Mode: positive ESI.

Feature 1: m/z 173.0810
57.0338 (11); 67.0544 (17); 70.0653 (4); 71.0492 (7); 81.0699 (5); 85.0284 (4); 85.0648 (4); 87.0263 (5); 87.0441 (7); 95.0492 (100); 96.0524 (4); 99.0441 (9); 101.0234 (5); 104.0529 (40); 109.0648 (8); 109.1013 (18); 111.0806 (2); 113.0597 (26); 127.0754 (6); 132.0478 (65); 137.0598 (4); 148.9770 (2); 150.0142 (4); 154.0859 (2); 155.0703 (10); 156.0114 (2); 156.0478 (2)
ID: Composition C8H13O4+; not identified further. It comes off at 55 s.
Peak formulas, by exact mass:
- m/z 57.0338 C3H5O+ (loss of C5H8O3)
- m/z 67.0544 C5H7+ (loss of C3H6O4)
- m/z 71.0492 C4H7O+ (loss of C4H6O3)
- m/z 81.0699 C6H9+ (loss of C2H4O4)
- m/z 87.0441 C4H7O2+ (loss of C4H6O2)
- m/z 95.0492 C6H7O+ (loss of C2H6O3)
- m/z 99.0441 C5H7O2+ (loss of C3H6O2)
- m/z 101.0234 C4H5O3+ (loss of C4H8O)
- m/z 109.0648 C7H9O+ (loss of CH2O2 + H2O)
- m/z 113.0597 C6H9O2+ (loss of C2H4O2)
- m/z 127.0754 C7H11O2+ (loss of CH2O2)
- m/z 137.0598 C8H9O2+ (loss of 2 H2O)
- m/z 155.0703 C8H11O3+ (loss of H2O)

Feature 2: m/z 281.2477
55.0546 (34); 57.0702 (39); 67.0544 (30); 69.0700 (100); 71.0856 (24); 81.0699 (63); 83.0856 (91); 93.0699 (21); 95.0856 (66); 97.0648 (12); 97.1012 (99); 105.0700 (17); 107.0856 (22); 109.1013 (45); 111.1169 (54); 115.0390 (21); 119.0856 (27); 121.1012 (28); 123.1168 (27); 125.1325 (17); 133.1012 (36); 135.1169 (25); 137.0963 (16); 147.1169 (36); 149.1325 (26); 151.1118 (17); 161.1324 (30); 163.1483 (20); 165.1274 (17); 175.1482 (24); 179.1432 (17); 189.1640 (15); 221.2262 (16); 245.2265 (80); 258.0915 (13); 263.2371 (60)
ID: Composition C18H33O2+; not identified further. Class: Fatty Acyls. It comes off at 55 s.
Peak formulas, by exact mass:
- m/z 55.0546 C4H7+
- m/z 57.0702 C4H9+
- m/z 67.0544 C5H7+
- m/z 69.0700 C5H9+
- m/z 71.0856 C5H11+
- m/z 81.0699 C6H9+
- m/z 83.0856 C6H11+ (loss of C12H22O2)
- m/z 93.0699 C7H9+ (loss of C11H24O2)
- m/z 95.0856 C7H11+ (loss of C11H22O2)
- m/z 97.0648 C6H9O+ (loss of C12H24O)
- m/z 97.1012 C7H13+ (loss of C11H20O2)
- m/z 105.0700 C8H9+ (loss of C10H24O2)
- m/z 107.0856 C8H11+ (loss of C10H22O2)
- m/z 109.1013 C8H13+ (loss of C10H20O2)
- m/z 111.1169 C8H15+ (loss of C10H18O2)
- m/z 119.0856 C9H11+ (loss of C9H22O2)
- m/z 123.1168 C9H15+ (loss of C9H18O2)
- m/z 125.1325 C9H17+ (loss of C9H16O2)
- m/z 133.1012 C10H13+ (loss of C8H20O2)
- m/z 135.1169 C10H15+ (loss of C8H18O2)
- m/z 137.0963 C9H13O+ (loss of C9H20O)
- m/z 147.1169 C11H15+ (loss of C7H18O2)
- m/z 149.1325 C11H17+ (loss of C7H16O2)
- m/z 151.1118 C10H15O+ (loss of C8H18O)
- m/z 163.1483 C12H19+ (loss of C6H14O2)
- m/z 165.1274 C11H17O+ (loss of C7H16O)
- m/z 179.1432 C12H19O+ (loss of C6H14O)
- m/z 221.2262 C16H29+ (loss of C2H4O2)
- m/z 245.2265 C18H29+ (loss of 2 H2O)
- m/z 263.2371 C18H31O+ (loss of H2O)

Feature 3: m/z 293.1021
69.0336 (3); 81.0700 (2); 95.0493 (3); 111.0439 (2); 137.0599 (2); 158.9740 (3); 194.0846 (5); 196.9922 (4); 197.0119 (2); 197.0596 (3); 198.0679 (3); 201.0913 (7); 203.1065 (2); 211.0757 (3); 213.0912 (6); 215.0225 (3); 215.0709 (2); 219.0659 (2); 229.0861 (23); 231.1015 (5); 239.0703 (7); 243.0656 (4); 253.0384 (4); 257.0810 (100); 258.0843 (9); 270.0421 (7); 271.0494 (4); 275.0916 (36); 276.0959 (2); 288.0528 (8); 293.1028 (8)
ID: Level 3: C15H16O6 | [M+H]+ | Altenuene or isomer | COc1cc(O)c2c(c1)C1=CC(O)C(O)CC1(C)OC2=O. Compound class: Organoheterocyclic compounds / Benzopyrans. It comes off at 56 s.
Peak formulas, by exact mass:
- m/z 69.0336 C4H5O+
- m/z 201.0913 C13H13O2+ (loss of C2H4O4)
- m/z 203.1065 C13H15O2+ (loss of C2H2O4)
- m/z 211.0757 C14H11O2+ (loss of CH6O4)
- m/z 213.0912 C14H13O2+ (loss of CH4O4)
- m/z 229.0861 C14H13O3+ (loss of CH2O2 + H2O)
- m/z 231.1015 C14H15O3+ (loss of CH2O3)
- m/z 239.0703 C15H11O3+ (loss of 3 H2O)
- m/z 257.0810 C15H13O4+ (loss of 2 H2O)
- m/z 275.0916 C15H15O5+ (loss of H2O)
- m/z 293.1028 C15H17O6+ precursor

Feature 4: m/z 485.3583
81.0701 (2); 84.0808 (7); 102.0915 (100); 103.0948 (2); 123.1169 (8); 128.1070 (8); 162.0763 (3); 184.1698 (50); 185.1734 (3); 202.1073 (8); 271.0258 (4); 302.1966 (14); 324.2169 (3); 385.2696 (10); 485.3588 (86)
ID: Likely formula C26H48N2O6 ([M+H]+, ion C26H49N2O6+). Class: Piperidines. It comes off at 57 s.
Chance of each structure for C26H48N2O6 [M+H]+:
- CC1(C)CC(OC(=O)CCC(=O)OC2CC(C)(C)N(CCO)C(C)(C)C2)CC(C)(C)N1CCO (0.49)
- CCON1C(C)(C)CC(OC(=O)CCC(=O)OC2CC(C)(C)N(OCC)C(C)(C)C2)CC1(C)C (0.05)
- other (0.46)
Peak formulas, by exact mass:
- m/z 84.0808 C5H10N+
- m/z 102.0915 C5H12NO+
- m/z 123.1169 C9H15+
- m/z 128.1070 C7H14NO+
- m/z 184.1698 C11H22NO+
- m/z 202.1073 C9H16NO4+
- m/z 302.1966 C15H28NO5+ (loss of C11H21NO)
- m/z 385.2696 C20H37N2O5+ (loss of C6H12O)
- m/z 485.3588 C26H49N2O6+ precursor

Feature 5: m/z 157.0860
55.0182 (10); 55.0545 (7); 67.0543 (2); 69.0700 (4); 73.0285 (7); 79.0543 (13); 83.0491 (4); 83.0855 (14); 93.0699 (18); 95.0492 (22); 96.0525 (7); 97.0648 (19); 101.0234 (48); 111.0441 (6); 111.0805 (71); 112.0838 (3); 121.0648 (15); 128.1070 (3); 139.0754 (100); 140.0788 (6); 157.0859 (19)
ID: Level 3: related to the [M+H]+ ion of Terrein, CC=CC1=CC(=O)C(O)C1O, with +H2 (+2.0157 Da). Formula C8H12O3, [M+H]+. The scaffold is a hypothesis. It comes off at 58 s.
Peak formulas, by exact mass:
- m/z 79.0543 C6H7+ (loss of C2H6O3)
- m/z 83.0855 C6H11+ (loss of C2H2O3)
- m/z 93.0699 C7H9+ (loss of CH2O2 + H2O)
- m/z 95.0492 C6H7O+ (loss of C2H6O2)
- m/z 97.0648 C6H9O+ (loss of C2H4O2)
- m/z 111.0441 C6H7O2+ (loss of C2H6O)
- m/z 111.0805 C7H11O+ (loss of CH2O2)
- m/z 121.0648 C8H9O+ (loss of 2 H2O)
- m/z 139.0754 C8H11O2+ (loss of H2O)
- m/z 157.0859 C8H13O3+ precursor

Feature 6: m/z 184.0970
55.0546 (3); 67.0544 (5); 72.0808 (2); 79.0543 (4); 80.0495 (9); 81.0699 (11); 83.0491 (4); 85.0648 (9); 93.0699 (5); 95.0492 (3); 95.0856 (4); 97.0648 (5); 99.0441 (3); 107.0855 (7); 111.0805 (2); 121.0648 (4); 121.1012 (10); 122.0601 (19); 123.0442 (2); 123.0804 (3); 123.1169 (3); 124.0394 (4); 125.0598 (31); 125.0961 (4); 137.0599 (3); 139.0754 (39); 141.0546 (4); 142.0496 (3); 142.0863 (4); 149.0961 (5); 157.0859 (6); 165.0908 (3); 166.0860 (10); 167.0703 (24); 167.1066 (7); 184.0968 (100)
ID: Composition C9H14NO3+; not identified further. It comes off at 58 s.
Peak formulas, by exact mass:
- m/z 55.0546 C4H7+ (loss of C5H7NO3)
- m/z 67.0544 C5H7+ (loss of C4H7NO3)
- m/z 72.0808 C4H10N+ (loss of C5H4O3)
- m/z 79.0543 C6H7+ (loss of C3H7NO3)
- m/z 80.0495 C5H6N+ (loss of C4H8O3)
- m/z 81.0699 C6H9+ (loss of C3H5NO3)
- m/z 83.0491 C5H7O+ (loss of C4H7NO2)
- m/z 85.0648 C5H9O+ (loss of C4H5NO2)
- m/z 93.0699 C7H9+ (loss of C2H5NO3)
- m/z 95.0492 C6H7O+ (loss of C3H7NO2)
- m/z 95.0856 C7H11+ (loss of C2H3NO3)
- m/z 97.0648 C6H9O+ (loss of C3H5NO2)
- m/z 99.0441 C5H7O2+ (loss of C4H7NO)
- m/z 107.0855 C8H11+ (loss of CH3NO3)
- m/z 111.0805 C7H11O+ (loss of C2H3NO2)
- m/z 121.0648 C8H9O+ (loss of CH5NO2)
- m/z 122.0601 C7H8NO+ (loss of C2H6O2)
- m/z 123.0442 C7H7O2+ (loss of C2H7NO)
- m/z 123.0804 C8H11O+ (loss of CH3NO2)
- m/z 124.0394 C6H6NO2+ (loss of C3H8O)
- m/z 125.0598 C7H9O2+ (loss of C2H5NO)
- m/z 125.0961 C8H13O+ (loss of CHNO2)
- m/z 137.0599 C8H9O2+ (loss of CH5NO)
- m/z 139.0754 C8H11O2+ (loss of CH3NO)
- m/z 141.0546 C7H9O3+ (loss of C2H5N)
- m/z 142.0496 C6H8NO3+ (loss of C3H6)
- m/z 142.0863 C7H12NO2+ (loss of C2H2O)
- m/z 157.0859 C8H13O3+ (loss of HCN)
- m/z 166.0860 C9H12NO2+ (loss of H2O)
- m/z 167.0703 C9H11O3+ (loss of NH3)
- m/z 184.0968 C9H14NO3+ precursor

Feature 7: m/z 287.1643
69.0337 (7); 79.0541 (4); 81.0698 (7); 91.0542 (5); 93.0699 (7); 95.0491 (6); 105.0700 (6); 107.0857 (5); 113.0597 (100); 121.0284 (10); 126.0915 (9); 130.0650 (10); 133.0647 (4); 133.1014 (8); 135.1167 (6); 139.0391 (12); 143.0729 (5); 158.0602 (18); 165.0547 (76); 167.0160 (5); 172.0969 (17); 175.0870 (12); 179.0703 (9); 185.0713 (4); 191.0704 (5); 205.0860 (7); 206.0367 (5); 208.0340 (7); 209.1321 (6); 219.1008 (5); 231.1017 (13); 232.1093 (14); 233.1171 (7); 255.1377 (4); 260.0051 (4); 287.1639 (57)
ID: Composition C18H23O3+; not identified further. It comes off at 59 s.
Chance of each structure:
- COc1cc(C2C(C)C=CC3CC=CCC32)oc(=O)c1C as [M+H]+ (in silico) (0.07)
- prosolanapyrone II, CC=CC=CCCCCC=Cc1cc(OC)c(CO)c(=O)o1 as [M+H-H2O]+ (0.05)
- other (0.88)
Peak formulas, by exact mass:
- m/z 69.0337 C4H5O+
- m/z 79.0541 C6H7+
- m/z 81.0698 C6H9+
- m/z 91.0542 C7H7+ (loss of C11H16O3)
- m/z 93.0699 C7H9+ (loss of C11H14O3)
- m/z 95.0491 C6H7O+ (loss of C12H16O2)
- m/z 105.0700 C8H9+ (loss of C10H14O3)
- m/z 107.0857 C8H11+ (loss of C10H12O3)
- m/z 113.0597 C6H9O2+ (loss of C12H14O)
- m/z 121.0284 C7H5O2+ (loss of C11H18O)
- m/z 133.0647 C9H9O+ (loss of C9H14O2)
- m/z 133.1014 C10H13+ (loss of C8H10O3)
- m/z 135.1167 C10H15+ (loss of C8H8O3)
- m/z 139.0391 C7H7O3+ (loss of C11H16)
- m/z 165.0547 C9H9O3+ (loss of C9H14)
- m/z 179.0703 C10H11O3+ (loss of C8H12)
- m/z 191.0704 C11H11O3+ (loss of C7H12)
- m/z 205.0860 C12H13O3+ (loss of C6H10)
- m/z 209.1321 C16H17+ (loss of C2H6O3)
- m/z 219.1008 C13H15O3+ (loss of C5H8)
- m/z 231.1017 C14H15O3+ (loss of C4H8)
- m/z 232.1093 C14H16O3+•
- m/z 233.1171 C14H17O3+ (loss of C4H6)
- m/z 255.1377 C17H19O2+ (loss of CH4O)
- m/z 287.1639 C18H23O3+ precursor

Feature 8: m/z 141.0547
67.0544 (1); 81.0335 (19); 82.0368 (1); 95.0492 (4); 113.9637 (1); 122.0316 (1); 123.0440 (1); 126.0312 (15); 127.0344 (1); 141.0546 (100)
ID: Composition C7H9O3+; not identified further. It comes off at 59 s.
Peak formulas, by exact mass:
- m/z 81.0335 C5H5O+ (loss of C2H4O2)
- m/z 95.0492 C6H7O+ (loss of CH2O2)
- m/z 126.0312 C6H6O3+•
- m/z 141.0546 C7H9O3+ precursor

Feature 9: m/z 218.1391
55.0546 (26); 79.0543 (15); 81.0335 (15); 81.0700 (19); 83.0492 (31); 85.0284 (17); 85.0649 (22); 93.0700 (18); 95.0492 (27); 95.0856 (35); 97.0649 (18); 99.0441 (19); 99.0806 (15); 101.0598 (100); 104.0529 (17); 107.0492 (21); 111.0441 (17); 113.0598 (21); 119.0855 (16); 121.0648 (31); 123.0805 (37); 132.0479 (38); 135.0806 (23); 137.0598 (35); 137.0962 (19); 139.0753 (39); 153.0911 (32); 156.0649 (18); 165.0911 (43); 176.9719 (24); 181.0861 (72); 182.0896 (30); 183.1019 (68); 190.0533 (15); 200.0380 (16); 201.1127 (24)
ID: Composition C10H20NO4+; not identified further. It comes off at 61 s.
Peak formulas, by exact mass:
- m/z 55.0546 C4H7+ (loss of C6H13NO4)
- m/z 79.0543 C6H7+ (loss of C4H13NO4)
- m/z 81.0335 C5H5O+ (loss of C5H15NO3)
- m/z 81.0700 C6H9+ (loss of C4H11NO4)
- m/z 83.0492 C5H7O+ (loss of C5H13NO3)
- m/z 85.0284 C4H5O2+ (loss of C6H15NO2)
- m/z 85.0649 C5H9O+ (loss of C5H11NO3)
- m/z 93.0700 C7H9+ (loss of C3H11NO4)
- m/z 95.0492 C6H7O+ (loss of C4H13NO3)
- m/z 95.0856 C7H11+ (loss of C3H9NO4)
- m/z 97.0649 C6H9O+ (loss of C4H11NO3)
- m/z 99.0441 C5H7O2+ (loss of C5H13NO2)
- m/z 99.0806 C6H11O+ (loss of C4H9NO3)
- m/z 101.0598 C5H9O2+ (loss of C5H11NO2)
- m/z 107.0492 C7H7O+ (loss of C3H13NO3)
- m/z 111.0441 C6H7O2+ (loss of C4H13NO2)
- m/z 113.0598 C6H9O2+ (loss of C4H11NO2)
- m/z 119.0855 C9H11+ (loss of CH9NO4)
- m/z 121.0648 C8H9O+ (loss of C2H11NO3)
- m/z 123.0805 C8H11O+ (loss of C2H9NO3)
- m/z 135.0806 C9H11O+ (loss of CH9NO3)
- m/z 137.0598 C8H9O2+ (loss of C2H11NO2)
- m/z 137.0962 C9H13O+ (loss of CH7NO3)
- m/z 139.0753 C8H11O2+ (loss of C2H9NO2)
- m/z 153.0911 C9H13O2+ (loss of CH7NO2)
- m/z 156.0649 C7H10NO3+ (loss of C3H10O)
- m/z 165.0911 C10H13O2+ (loss of 2 H2O + NH3)
- m/z 183.1019 C10H15O3+ (loss of H2O + NH3)
- m/z 201.1127 C10H17O4+ (loss of NH3)

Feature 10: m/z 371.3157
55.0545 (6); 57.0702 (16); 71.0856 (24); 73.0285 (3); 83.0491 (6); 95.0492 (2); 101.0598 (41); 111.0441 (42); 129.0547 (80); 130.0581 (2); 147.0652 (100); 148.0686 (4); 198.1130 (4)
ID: C22H42O4, seen as [M+H]+. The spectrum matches Di(2-ethylhexyl) adipate, C(CCCC(=O)OCC(CC)CCCC)C(=O)OCC(CC)CCCC (MSI level 2). Class: Lipids and lipid-like molecules / Fatty Acyls. It comes off at 63 s.
Peak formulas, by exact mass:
- m/z 55.0545 C4H7+
- m/z 57.0702 C4H9+ (piece *CCCC)
- m/z 71.0856 C5H11+
- m/z 101.0598 C5H9O2+
- m/z 111.0441 C6H7O2+
- m/z 129.0547 C6H9O3+
- m/z 147.0652 C6H11O4+

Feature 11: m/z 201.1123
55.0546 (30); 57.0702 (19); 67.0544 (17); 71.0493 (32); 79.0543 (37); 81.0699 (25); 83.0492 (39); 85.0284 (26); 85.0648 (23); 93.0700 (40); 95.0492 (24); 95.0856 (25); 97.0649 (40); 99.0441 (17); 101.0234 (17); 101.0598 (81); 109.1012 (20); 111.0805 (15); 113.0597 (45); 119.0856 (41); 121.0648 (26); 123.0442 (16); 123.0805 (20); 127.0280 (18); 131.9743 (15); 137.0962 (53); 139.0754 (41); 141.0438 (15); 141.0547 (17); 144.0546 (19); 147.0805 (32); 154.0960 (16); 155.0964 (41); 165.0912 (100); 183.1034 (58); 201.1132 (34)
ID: Composition C10H17O4+; not identified further. It comes off at 64 s.
Peak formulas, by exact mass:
- m/z 55.0546 C4H7+ (loss of C6H10O4)
- m/z 57.0702 C4H9+ (loss of C6H8O4)
- m/z 67.0544 C5H7+ (loss of C5H10O4)
- m/z 71.0493 C4H7O+ (loss of C6H10O3)
- m/z 79.0543 C6H7+ (loss of C4H10O4)
- m/z 81.0699 C6H9+ (loss of C4H8O4)
- m/z 83.0492 C5H7O+ (loss of C5H10O3)
- m/z 85.0284 C4H5O2+ (loss of C6H12O2)
- m/z 85.0648 C5H9O+ (loss of C5H8O3)
- m/z 93.0700 C7H9+ (loss of C3H8O4)
- m/z 95.0492 C6H7O+ (loss of C4H10O3)
- m/z 95.0856 C7H11+ (loss of C3H6O4)
- m/z 97.0649 C6H9O+ (loss of C4H8O3)
- m/z 99.0441 C5H7O2+ (loss of C5H10O2)
- m/z 101.0234 C4H5O3+ (loss of C6H12O)
- m/z 101.0598 C5H9O2+ (loss of C5H8O2)
- m/z 109.1012 C8H13+ (loss of C2H4O4)
- m/z 111.0805 C7H11O+ (loss of C3H6O3)
- m/z 113.0597 C6H9O2+ (loss of C4H8O2)
- m/z 119.0856 C9H11+ (loss of CH6O4)
- m/z 121.0648 C8H9O+ (loss of C2H8O3)
- m/z 123.0442 C7H7O2+ (loss of C3H10O2)
- m/z 123.0805 C8H11O+ (loss of C2H6O3)
- m/z 137.0962 C9H13O+ (loss of CH2O2 + H2O)
- m/z 139.0754 C8H11O2+ (loss of C2H6O2)
- m/z 141.0547 C7H9O3+ (loss of C3H8O)
- m/z 147.0805 C10H11O+ (loss of 3 H2O)
- m/z 165.0912 C10H13O2+ (loss of 2 H2O)
- m/z 201.1132 C10H17O4+ precursor

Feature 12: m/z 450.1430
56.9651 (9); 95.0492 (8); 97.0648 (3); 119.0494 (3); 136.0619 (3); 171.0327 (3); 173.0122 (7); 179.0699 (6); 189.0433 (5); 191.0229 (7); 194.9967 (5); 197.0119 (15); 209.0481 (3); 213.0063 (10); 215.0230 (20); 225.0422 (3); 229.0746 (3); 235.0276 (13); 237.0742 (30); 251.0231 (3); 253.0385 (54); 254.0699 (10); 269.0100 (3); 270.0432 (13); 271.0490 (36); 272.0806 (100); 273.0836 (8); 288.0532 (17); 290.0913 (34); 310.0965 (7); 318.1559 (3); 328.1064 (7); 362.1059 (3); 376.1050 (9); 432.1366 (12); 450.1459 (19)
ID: Unassigned. It comes off at 65 s.

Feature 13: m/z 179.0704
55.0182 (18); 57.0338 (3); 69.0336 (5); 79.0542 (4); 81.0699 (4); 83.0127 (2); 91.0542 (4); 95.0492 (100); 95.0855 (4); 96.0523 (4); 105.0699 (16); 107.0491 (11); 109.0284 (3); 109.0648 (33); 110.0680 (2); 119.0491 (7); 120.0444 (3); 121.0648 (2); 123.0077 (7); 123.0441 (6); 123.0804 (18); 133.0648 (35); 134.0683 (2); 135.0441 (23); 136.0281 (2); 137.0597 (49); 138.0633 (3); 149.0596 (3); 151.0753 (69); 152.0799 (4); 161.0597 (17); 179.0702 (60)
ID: Composition C10H11O3+; not identified further. It comes off at 65 s.
Peak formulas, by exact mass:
- m/z 55.0182 C3H3O+ (loss of C7H8O2)
- m/z 69.0336 C4H5O+ (loss of C6H6O2)
- m/z 81.0699 C6H9+ (loss of C4H2O3)
- m/z 95.0492 C6H7O+ (loss of C4H4O2)
- m/z 105.0699 C8H9+ (loss of C2H2O3)
- m/z 107.0491 C7H7O+ (loss of C3H4O2)
- m/z 109.0648 C7H9O+ (loss of C3H2O2)
- m/z 119.0491 C8H7O+ (loss of C2H4O2)
- m/z 123.0441 C7H7O2+ (loss of C3H4O)
- m/z 123.0804 C8H11O+ (loss of C2O2)
- m/z 133.0648 C9H9O+ (loss of CH2O2)
- m/z 135.0441 C8H7O2+ (loss of C2H4O)
- m/z 137.0597 C8H9O2+ (loss of C2H2O)
- m/z 151.0753 C9H11O2+ (loss of CO)
- m/z 161.0597 C10H9O2+ (loss of H2O)
- m/z 179.0702 C10H11O3+ precursor

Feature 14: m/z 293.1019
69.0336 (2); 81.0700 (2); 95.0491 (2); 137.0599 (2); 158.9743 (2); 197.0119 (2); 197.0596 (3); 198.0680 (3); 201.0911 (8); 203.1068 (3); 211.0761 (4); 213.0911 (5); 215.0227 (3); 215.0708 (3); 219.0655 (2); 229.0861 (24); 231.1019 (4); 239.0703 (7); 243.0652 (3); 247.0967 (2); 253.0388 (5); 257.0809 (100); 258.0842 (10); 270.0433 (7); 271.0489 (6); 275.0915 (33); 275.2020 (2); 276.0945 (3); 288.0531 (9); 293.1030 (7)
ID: Level 3: C15H16O6 | [M+H]+ | Altenuene or isomer | COc1cc(O)c2c(c1)C1=CC(O)C(O)CC1(C)OC2=O. Class: Organoheterocyclic compounds > Benzopyrans. It comes off at 66 s.
Peak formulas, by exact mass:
- m/z 197.0596 C13H9O2+ (loss of C2H8O4)
- m/z 201.0911 C13H13O2+ (loss of C2H4O4)
- m/z 203.1068 C13H15O2+ (loss of C2H2O4)
- m/z 211.0761 C14H11O2+ (loss of CH6O4)
- m/z 213.0911 C14H13O2+ (loss of CH4O4)
- m/z 215.0708 C13H11O3+ (loss of C2H6O3)
- m/z 229.0861 C14H13O3+ (loss of CH2O2 + H2O)
- m/z 231.1019 C14H15O3+ (loss of CH2O3)
- m/z 239.0703 C15H11O3+ (loss of 3 H2O)
- m/z 247.0967 C14H15O4+ (loss of CH2O2)
- m/z 257.0809 C15H13O4+ (loss of 2 H2O)
- m/z 275.0915 C15H15O5+ (loss of H2O)
- m/z 293.1030 C15H17O6+ precursor

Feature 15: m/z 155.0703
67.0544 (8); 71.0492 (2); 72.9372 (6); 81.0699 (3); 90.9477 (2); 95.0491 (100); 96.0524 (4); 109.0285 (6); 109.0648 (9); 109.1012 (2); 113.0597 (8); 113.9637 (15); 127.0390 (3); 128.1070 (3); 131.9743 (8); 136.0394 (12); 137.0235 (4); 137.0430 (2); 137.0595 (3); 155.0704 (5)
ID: Composition C8H11O3+; not identified further. It comes off at 67 s.
Peak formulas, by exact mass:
- m/z 67.0544 C5H7+ (loss of C3H4O3)
- m/z 95.0491 C6H7O+ (loss of C2H4O2)
- m/z 109.0285 C6H5O2+ (loss of C2H6O)
- m/z 109.0648 C7H9O+ (loss of CH2O2)
- m/z 113.0597 C6H9O2+ (loss of C2H2O)
- m/z 155.0704 C8H11O3+ precursor

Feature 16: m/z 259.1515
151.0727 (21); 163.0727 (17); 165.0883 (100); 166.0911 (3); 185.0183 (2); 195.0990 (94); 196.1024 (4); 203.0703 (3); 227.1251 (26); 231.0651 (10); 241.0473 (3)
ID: Likely formula C9H18N6O3 ([M+H]+, ion C9H19N6O3+). Class: Triazines. It comes off at 68 s.
Chance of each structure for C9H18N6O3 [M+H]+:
- COCNc1nc(NCOC)nc(NCOC)n1 (0.45)
- COCNc1nc(N)nc(N(COC)COC)n1 (0.24)
- other (0.31)
Peak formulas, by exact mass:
- m/z 163.0727 C6H7N6+ (loss of C3H12O3)
- m/z 165.0883 C6H9N6+ (loss of C3H10O3)
- m/z 195.0990 C7H11N6O+ (loss of C2H8O2)
- m/z 227.1251 C8H15N6O2+ (loss of CH4O)

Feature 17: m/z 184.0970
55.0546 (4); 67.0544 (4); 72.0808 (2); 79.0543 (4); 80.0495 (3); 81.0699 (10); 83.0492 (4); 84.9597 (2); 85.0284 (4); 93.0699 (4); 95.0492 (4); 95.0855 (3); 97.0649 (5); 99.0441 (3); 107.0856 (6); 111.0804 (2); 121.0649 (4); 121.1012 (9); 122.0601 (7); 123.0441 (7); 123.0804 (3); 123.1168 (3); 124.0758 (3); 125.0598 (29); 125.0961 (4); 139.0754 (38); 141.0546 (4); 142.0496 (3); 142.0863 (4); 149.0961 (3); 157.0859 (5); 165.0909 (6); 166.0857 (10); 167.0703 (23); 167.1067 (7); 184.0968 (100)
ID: Composition C9H14NO3+; not identified further. It comes off at 68 s.
Peak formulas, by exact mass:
- m/z 55.0546 C4H7+ (loss of C5H7NO3)
- m/z 67.0544 C5H7+ (loss of C4H7NO3)
- m/z 72.0808 C4H10N+ (loss of C5H4O3)
- m/z 79.0543 C6H7+ (loss of C3H7NO3)
- m/z 80.0495 C5H6N+ (loss of C4H8O3)
- m/z 81.0699 C6H9+ (loss of C3H5NO3)
- m/z 83.0492 C5H7O+ (loss of C4H7NO2)
- m/z 85.0284 C4H5O2+ (loss of C5H9NO)
- m/z 93.0699 C7H9+ (loss of C2H5NO3)
- m/z 95.0492 C6H7O+ (loss of C3H7NO2)
- m/z 95.0855 C7H11+ (loss of C2H3NO3)
- m/z 97.0649 C6H9O+ (loss of C3H5NO2)
- m/z 99.0441 C5H7O2+ (loss of C4H7NO)
- m/z 107.0856 C8H11+ (loss of CH3NO3)
- m/z 111.0804 C7H11O+ (loss of C2H3NO2)
- m/z 121.0649 C8H9O+ (loss of CH5NO2)
- m/z 122.0601 C7H8NO+ (loss of C2H6O2)
- m/z 123.0441 C7H7O2+ (loss of C2H7NO)
- m/z 123.0804 C8H11O+ (loss of CH3NO2)
- m/z 124.0758 C7H10NO+ (loss of C2H4O2)
- m/z 125.0598 C7H9O2+ (loss of C2H5NO)
- m/z 125.0961 C8H13O+ (loss of CHNO2)
- m/z 139.0754 C8H11O2+ (loss of CH3NO)
- m/z 141.0546 C7H9O3+ (loss of C2H5N)
- m/z 142.0496 C6H8NO3+ (loss of C3H6)
- m/z 142.0863 C7H12NO2+ (loss of C2H2O)
- m/z 157.0859 C8H13O3+ (loss of HCN)
- m/z 166.0857 C9H12NO2+ (loss of H2O)
- m/z 167.0703 C9H11O3+ (loss of NH3)
- m/z 184.0968 C9H14NO3+ precursor

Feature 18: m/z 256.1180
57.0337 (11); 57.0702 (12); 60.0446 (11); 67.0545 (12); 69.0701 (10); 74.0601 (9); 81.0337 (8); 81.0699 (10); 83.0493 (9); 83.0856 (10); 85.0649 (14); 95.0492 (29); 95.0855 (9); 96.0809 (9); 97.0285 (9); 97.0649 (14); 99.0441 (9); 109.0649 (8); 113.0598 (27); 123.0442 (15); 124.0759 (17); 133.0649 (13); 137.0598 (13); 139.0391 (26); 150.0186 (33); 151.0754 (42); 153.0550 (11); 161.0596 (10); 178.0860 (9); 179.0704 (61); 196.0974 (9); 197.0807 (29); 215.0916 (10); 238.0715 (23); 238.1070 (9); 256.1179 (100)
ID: Composition C12H18NO5+; not identified further. It comes off at 69 s.
Peak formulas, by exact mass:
- m/z 57.0337 C3H5O+ (loss of C9H13NO4)
- m/z 57.0702 C4H9+ (loss of C8H9NO5)
- m/z 60.0446 C2H6NO+ (loss of C10H12O4)
- m/z 67.0545 C5H7+ (loss of C7H11NO5)
- m/z 69.0701 C5H9+ (loss of C7H9NO5)
- m/z 74.0601 C3H8NO+ (loss of C9H10O4)
- m/z 81.0337 C5H5O+ (loss of C7H13NO4)
- m/z 81.0699 C6H9+ (loss of C6H9NO5)
- m/z 83.0493 C5H7O+ (loss of C7H11NO4)
- m/z 83.0856 C6H11+ (loss of C6H7NO5)
- m/z 85.0649 C5H9O+ (loss of C7H9NO4)
- m/z 95.0492 C6H7O+ (loss of C6H11NO4)
- m/z 95.0855 C7H11+ (loss of C5H7NO5)
- m/z 96.0809 C6H10N+ (loss of C6H8O5)
- m/z 97.0285 C5H5O2+ (loss of C7H13NO3)
- m/z 97.0649 C6H9O+ (loss of C6H9NO4)
- m/z 99.0441 C5H7O2+ (loss of C7H11NO3)
- m/z 109.0649 C7H9O+ (loss of C5H9NO4)
- m/z 113.0598 C6H9O2+ (loss of C6H9NO3)
- m/z 123.0442 C7H7O2+ (loss of C5H11NO3)
- m/z 124.0759 C7H10NO+ (loss of C5H8O4)
- m/z 133.0649 C9H9O+ (loss of C3H9NO4)
- m/z 137.0598 C8H9O2+ (loss of C4H9NO3)
- m/z 139.0391 C7H7O3+ (loss of C5H11NO2)
- m/z 151.0754 C9H11O2+ (loss of C3H7NO3)
- m/z 153.0550 C8H9O3+ (loss of C4H9NO2)
- m/z 161.0596 C10H9O2+ (loss of C2H9NO3)
- m/z 178.0860 C10H12NO2+ (loss of C2H6O3)
- m/z 179.0704 C10H11O3+ (loss of C2H7NO2)
- m/z 196.0974 C10H14NO3+ (loss of C2H4O2)
- m/z 197.0807 C10H13O4+ (loss of C2H5NO)
- m/z 215.0916 C10H15O5+ (loss of C2H3N)
- m/z 238.1070 C12H16NO4+ (loss of H2O)
- m/z 256.1179 C12H18NO5+ precursor

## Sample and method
Organism or sample type: Alternaria
Acquired on: Q Exactive
This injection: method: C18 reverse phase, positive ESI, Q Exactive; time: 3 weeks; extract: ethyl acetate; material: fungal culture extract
Dataset: Chemical and Genetic Fungal Diversity
Repository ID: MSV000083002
